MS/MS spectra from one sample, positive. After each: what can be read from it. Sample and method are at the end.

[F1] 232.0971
81.034 5 C5H5O+
91.055 4
110.060 51 C6H8NO+
121.029 4 C7H5O2+
128.071 5 C6H10NO2+
138.055 100 C7H8NO2+ (loss of C6H6O)
187.123 6
189.139 8
204.121 3
214.134 5
215.118 7
232.095 10 precursor
Call: Likely formula C13H13NO3 ([M+H]+, ion C13H14NO3+). RT 1.8 min.
Possible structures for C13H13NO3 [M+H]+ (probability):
13% C#CCCC(=O)NCC(=O)Oc1ccccc1 (in silico)
12% O=C1NCCC=C1CC(=O)c1ccc(O)cc1
75% not listed

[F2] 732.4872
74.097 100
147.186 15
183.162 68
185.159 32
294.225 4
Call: Unassigned. RT 1.5 min.

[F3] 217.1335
70.066 91 C4H8N+
82.066 4 C5H8N+
103.055 3
105.070 11 C8H9+
106.065 3
111.044 4
120.081 42 C8H10N+ (loss of C5H7NO)
148.076 7 C9H10NO+ (loss of C4H7N)
155.070 6
170.096 3
172.112 100 C12H14N+ (loss of CH3NO)
173.081 4
189.139 5 C12H17N2+ (loss of CO)
217.133 36 precursor
Call: The ion is C13H17N2O+. May be an in-source fragment. RT 1.9 min.

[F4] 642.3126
70.066 100 C4H8N+
74.097 20 C4H12N+
86.097 55 C5H12N+
116.071 16 C5H10NO2+
157.061 8 C6H9N2O3+
167.081 25 C8H11N2O2+
184.108 24 C8H14N3O2+
191.116 5
195.076 6
196.061 15 C9H10NO4+
203.066 6
211.021 5
212.103 97 C9H14N3O3+
213.087 18 C9H13N2O4+
230.114 12 C9H16N3O4+
310.140 8 C14H20N3O5+
327.166 25
327.978 5
Call: The ion is C27H44N7O11+. Likely class: Polypeptides. RT 1.3 min.

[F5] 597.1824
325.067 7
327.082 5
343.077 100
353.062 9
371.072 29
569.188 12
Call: Unassigned. RT 1.8 min.

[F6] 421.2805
51.012 5
70.066 19 C4H8N+
74.097 74 C4H12N+
75.101 16
86.098 9 C5H12N+
104.885 6
168.194 5
183.150 9 C10H19N2O+
192.039 6
193.097 9 C10H13N2O2+
211.144 100 C11H19N2O2+
312.332 5
Call: The ion is C22H37N4O4+. Likely class: Carboxylic acids and derivatives. RT 1.5 min.

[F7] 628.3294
70.066 100 C4H8N+
72.081 13 C4H10N+
86.097 6 C5H12N+
127.087 16 C6H11N2O+
132.102 6 C6H14NO2+
141.102 6 C7H13N2O+
155.082 48 C7H11N2O2+
159.076 5 C6H11N2O3+
169.097 6 C8H13N2O2+
186.124 16 C8H16N3O2+
187.071 12 C7H11N2O4+
197.129 10 C10H17N2O2+
243.134 18 C11H19N2O4+
256.128 6
284.124 41 C12H18N3O5+
302.134 5
318.166 5 C13H24N3O6+
415.219 47 C18H31N4O7+
Call: Likely formula C27H45N7O10 ([M+H]+, ion C27H46N7O10+). RT 1.5 min.

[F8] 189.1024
70.066 16 C4H8N+
120.045 47 C7H6NO+ (loss of C4H7N)
146.096 2 C10H12N+ (loss of HNCO)
189.102 100 precursor
Call: Likely formula C11H12N2O ([M+H]+, ion C11H13N2O+). RT 1.7 min.
Possible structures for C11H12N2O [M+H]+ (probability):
49% 1,2,3,9-tetrahydropyrrolo[2,1-b]quinazolin-9-ol, OC1c2ccccc2N=C2CCCN21
6% 2-propan-2-yl-3H-quinazolin-4-one, CC(C)c1nc2ccccc2c(=O)[nH]1
45% not listed

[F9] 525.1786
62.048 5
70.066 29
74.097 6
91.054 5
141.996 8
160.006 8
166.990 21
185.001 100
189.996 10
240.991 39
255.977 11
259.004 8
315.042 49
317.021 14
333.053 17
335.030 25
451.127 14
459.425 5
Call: Unassigned. RT 1.6 min.

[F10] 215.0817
95.025 24 C4H3N2O+
113.035 100 C4H5N2O2+
113.071 6
121.040 17 C6H5N2O+ (loss of C6H6O)
170.097 4
187.123 47
197.108 14
215.082 14 precursor
Call: Likely formula C12H10N2O2 ([M+H]+, ion C12H11N2O2+). RT 1.3 min.
Possible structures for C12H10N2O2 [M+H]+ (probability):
16% O=C(C=Cc1ccc(O)cc1)c1cnc[nH]1 (in silico)
84% not listed

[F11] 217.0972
55.055 8 C4H7+
70.066 69 C4H8N+
83.050 9 C5H7O+
100.040 8 C4H6NO2+
101.060 6 C5H9O2+
105.070 8 C8H9+
111.044 23 C6H7O2+
120.081 32 C8H10N+ (loss of C4H3NO2)
129.055 6
146.024 32
155.070 32
163.050 100 C8H7N2O2+ (loss of C4H6)
172.112 76
173.081 22
175.050 11 C9H7N2O2+ (loss of C3H6)
175.087 5
193.061 9
217.098 28 precursor
Call: The ion is C12H13N2O2+. Another ion of the same compound would help confirm this. RT 1.9 min.

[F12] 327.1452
91.055 19 C7H7+
176.082 12 C9H10N3O+
191.069 13 C9H9N3O2+•
199.087 3
204.077 7 C10H10N3O2+
213.102 11 C13H13N2O+
219.064 8
240.113 3
254.129 9 C15H16N3O+ (loss of C2H3NO2)
268.108 6 C15H14N3O2+ (loss of C2H5NO)
282.124 100 C16H16N3O2+ (loss of CH3NO)
310.118 52 C17H16N3O3+ (loss of NH3)
327.145 7 precursor
Call: Likely formula C17H18N4O3 ([M+H]+, ion C17H19N4O3+). RT 1.9 min.

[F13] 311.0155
68.050 7 C4H6N+
92.050 14 C6H6N+
93.058 5
108.045 38 C6H6NO+
110.061 3
156.012 100 C6H6NO2S+
156.081 9 C11H10N+
183.092 4
Call: The ion is C12H11N2O4S2+. RT 1.2 min.

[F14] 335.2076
74.097 9 C4H12N+
91.055 4 C7H7+
108.081 11 C7H10N+
136.076 14 C8H10NO+
178.123 23 C11H16NO+
193.170 8 C12H21N2+
197.107 3
221.165 100 C13H21N2O+
249.160 11 C14H21N2O2+ (loss of C3H6N2O)
275.139 3
318.181 5 C17H24N3O3+ (loss of NH3)
Call: Ion formula probably C17H27N4O3+. RT 1.5 min.

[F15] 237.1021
92.050 3 C6H6N+
93.058 6 C6H7N+•
94.066 15 C6H8N+
120.045 10 C7H6NO+
144.045 20 C9H6NO+ (loss of C6H7N)
209.107 9 C14H13N2+ (loss of CO)
219.092 1 C15H11N2+ (loss of H2O)
237.102 100 precursor
Call: Likely formula C15H12N2O ([M+H]+, ion C15H13N2O+). RT 1.7 min.
Possible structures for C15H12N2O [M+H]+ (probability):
14% 1-(1H-indol-3-yl)-2-pyridin-3-ylethanone, O=C(Cc1cccnc1)c1c[nH]c2ccccc12
4% 1-(1H-indol-2-yl)-2-pyridin-3-ylethanone, O=C(Cc1cccnc1)c1cc2ccccc2[nH]1
82% not listed

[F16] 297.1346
209.107 35 C14H13N2+ (loss of C2H4N2O2)
252.113 91 C15H14N3O+ (loss of CH3NO)
297.135 100 precursor
Call: Ion formula probably C16H17N4O2+. RT 1.7 min.

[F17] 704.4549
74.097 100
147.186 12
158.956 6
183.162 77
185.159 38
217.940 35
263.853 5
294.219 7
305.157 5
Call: Not annotated. RT 1.8 min.

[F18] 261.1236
68.050 32 C4H6N+
70.066 100 C4H8N+
86.061 36 C4H8NO+
91.055 4 C7H7+
98.061 21 C5H8NO+
107.050 22 C7H7O+
120.081 79 C8H10N+
125.071 16 C6H9N2O+
136.076 84 C8H10NO+
154.074 7
155.082 12 C7H11N2O2+
170.069 5
170.096 5 C12H12N+ (loss of C2H5NO3)
187.123 17 C12H15N2+ (loss of C2H2O3)
215.118 31 C13H15N2O+ (loss of CH2O2)
233.128 10 C13H17N2O2+ (loss of CO)
243.113 6 C14H15N2O2+ (loss of H2O)
261.123 56 precursor
Call: Likely formula C14H16N2O3 ([M+H]+, ion C14H17N2O3+). RT 1.4 min.
Possible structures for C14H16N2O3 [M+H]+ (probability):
30% cyclo(Phe-4-Hyp), O=C1C(Cc2ccccc2)N=C(O)C2CC(O)CN12
27% cyclo(tyrosyl-prolyl), O=C1NC(Cc2ccc(O)cc2)C(=O)N2CCCC12
9% cyclo(-L-Phe-D-6-Hyp), O=C1C(Cc2ccccc2)N=C(O)C2(O)CCCN12
3% O=C1NC(Cc2ccccc2)C(=O)N2CCC(O)C12
31% not listed

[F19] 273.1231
60.045 8 C2H6NO+
70.066 9 C4H8N+
86.097 8 C5H12N+
100.076 4 C5H10NO+
107.050 25 C7H7O+
121.065 6 C8H9O+
128.071 11 C6H10NO2+
139.087 43 C7H11N2O+
141.079 9
167.081 10 C8H11N2O2+
195.092 100 C13H11N2+ (loss of C2H6O3)
209.108 19 C14H13N2+ (loss of CH2O2 + H2O)
227.118 7 C14H15N2O+ (loss of CH2O2)
237.102 5 C15H13N2O+ (loss of 2 H2O)
241.134 5
245.128 17 C14H17N2O2+ (loss of CO)
255.113 95 C15H15N2O2+ (loss of H2O)
273.125 52 precursor
Call: Ion formula probably C15H17N2O3+. RT 1.5 min.

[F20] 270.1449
69.070 5 C5H9+
70.066 9 C4H8N+
86.097 100 C5H12N+
87.056 34 C3H7N2O+
88.040 9 C3H6NO2+
105.034 7 C7H5O+
118.065 26 C8H8N+
125.071 40 C6H9N2O+
130.065 28 C9H8N+
138.055 7 C7H8NO2+
150.055 7 C8H8NO2+
156.102 80 C8H14NO2+
183.113 8 C9H15N2O2+ (loss of C3H5NO2)
224.083 20
242.092 10
242.118 27
252.105 12
253.119 20 C12H17N2O4+ (loss of NH3)
Call: Ion formula probably C12H20N3O4+. RT 1.8 min.

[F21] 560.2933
70.066 100 C4H8N+
74.061 5 C3H8NO+
86.097 23 C5H12N+
168.065 6 C8H10NO3+
199.107 5
203.103 33 C8H15N2O4+
217.118 91 C9H17N2O4+
231.098 34 C9H15N2O5+
324.305 4
330.204 4
Call: Likely formula C24H41N5O10 ([M+H]+, ion C24H42N5O10+). RT 1.2 min.
Possible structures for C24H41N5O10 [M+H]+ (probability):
20% CCC(C)C(NC(=O)C(CCC(=O)O)NC(=O)C(N)C(C)O)C(=O)N1CCCC1C(=O)NC(C(=O)O)C(C)O (in silico)
80% not listed

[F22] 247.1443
70.066 10 C4H8N+
71.069 4
84.045 4 C4H6NO+
84.081 100 C5H10N+
118.065 21 C8H8N+
120.081 10 C8H10N+
121.065 7 C8H9O+
121.084 6
136.076 7 C8H10NO+
146.060 6 C9H8NO+
185.071 7 C11H9N2O+ (loss of C3H10O)
187.123 44 C12H15N2+ (loss of C2H4O2)
199.054 8
199.091 4
203.082 7 C11H11N2O2+ (loss of C3H8)
229.097 18
229.133 18 C14H17N2O+ (loss of H2O)
247.143 59 precursor
Call: Ion formula probably C14H19N2O2+. RT 1.5 min.

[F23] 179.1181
55.055 2 C4H7+
70.066 1
82.066 29 C5H8N+ (loss of C5H7NO)
134.070 1
151.123 11 C9H15N2+ (loss of CO)
179.118 100 precursor
Call: The ion is C10H15N2O+. RT 1.4 min.

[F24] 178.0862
118.065 7 C8H8N+ (loss of C2H4O2)
132.045 12 C8H6NO+ (loss of C2H6O)
132.081 25 C9H10N+ (loss of CH2O2)
142.065 4 C10H8N+ (loss of 2 H2O)
160.076 100 C10H10NO+ (loss of H2O)
178.086 26 precursor
Call: Likely formula C10H11NO2 ([M+H]+, ion C10H12NO2+). RT 1.6 min.
Possible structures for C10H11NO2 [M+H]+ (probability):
9% 3-(2-hydroxyethyl)-1,3-dihydroindol-2-one, O=C1Nc2ccccc2C1CCO
8% 3-hydroxy-1,3,4,5-tetrahydro-1-benzazepin-2-one, O=C1Nc2ccccc2CCC1O
4% 3a-Hydroxyfuroindoline, OC12CCOC1Nc1ccccc12
3% CC1c2ccccc2NC(=O)C1O (in silico)
76% not listed

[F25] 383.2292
70.066 29 C4H8N+
86.097 22 C5H12N+
116.071 14 C5H10NO2+
127.087 67 C6H11N2O+
155.082 100 C7H11N2O2+
240.171 9 C12H22N3O2+
268.166 8 C13H22N3O3+
Call: Likely formula C18H30N4O5 ([M+H]+, ion C18H31N4O5+). RT 1.4 min.
Possible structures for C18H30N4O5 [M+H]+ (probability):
21% CCC(C)C(NC(=O)C1CCCN1C(=O)CN)C(=O)N1CCCC1C(=O)O
8% CC(C)CC(NC(=O)C1CCCN1C(=O)CN)C(=O)N1CCCC1C(=O)O (in silico)
71% not listed

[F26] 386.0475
68.050 3
92.050 9 C6H6N+
93.058 7
108.045 27 C6H6NO+
156.011 100 C6H6NO2S+
156.081 7 C11H10N+
183.092 5 C12H11N2+
311.015 3
329.026 11 C12H13N2O5S2+ (loss of C2H3NO)
Call: Likely formula C14H15N3O6S2 ([M+H]+, ion C14H16N3O6S2+). RT 1.2 min.
Possible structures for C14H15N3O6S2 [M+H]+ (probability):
24% Nc1ccc(S(=O)(=O)Nc2ccc(S(=O)(=O)NCC(=O)O)cc2)cc1
3% COC(=O)NS(=O)(=O)c1ccc(NS(=O)(=O)c2ccc(N)cc2)cc1 (in silico)
73% not listed

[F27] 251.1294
59.050 5
69.045 1
81.045 3 C4H5N2+
115.054 2 C9H7+
142.065 11 C10H8N+
146.071 1 C8H8N3+
157.076 27 C10H9N2+ (loss of C5H6N2)
160.076 1
171.092 1 C11H11N2+ (loss of C4H4N2)
173.082 3 C9H9N4+ (loss of C6H6)
183.092 3 C12H11N2+ (loss of C3H4N2)
201.102 2
224.118 2 C14H14N3+ (loss of HCN)
234.102 3 C15H12N3+ (loss of NH3)
251.129 100 precursor
Call: Likely formula C15H14N4 ([M+H]+, ion C15H15N4+). RT 1.9 min.

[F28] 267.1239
69.045 1 C3H5N2+
70.066 3 C4H8N+
81.045 3 C4H5N2+
84.960 2
86.061 2 C4H8NO+
86.097 1
118.042 2
131.050 1 C9H7O+
158.060 11 C10H8NO+
159.068 1
173.071 19 C10H9N2O+ (loss of C5H6N2)
187.087 2 C11H11N2O+ (loss of C4H4N2)
199.086 5 C12H11N2O+ (loss of C3H4N2)
217.098 1
222.169 1
240.114 2 C14H14N3O+ (loss of HCN)
250.097 4 C15H12N3O+ (loss of NH3)
267.124 100 precursor
Call: The ion is C15H15N4O+. RT 1.4 min.
Possible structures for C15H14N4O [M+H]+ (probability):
18% 2-[2-(1H-imidazol-5-yl)ethyliminomethyl]quinolin-8-ol, Oc1cccc2ccc(C=NCCc3cnc[nH]3)nc12
82% not listed

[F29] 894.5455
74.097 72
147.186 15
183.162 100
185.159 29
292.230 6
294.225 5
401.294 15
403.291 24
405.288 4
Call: Unknown. RT 1.5 min.

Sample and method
Source: Bacillus subtilis
Treatment: asulam
Project: ChemProp2-Xenobiotic Metabolism
Tags: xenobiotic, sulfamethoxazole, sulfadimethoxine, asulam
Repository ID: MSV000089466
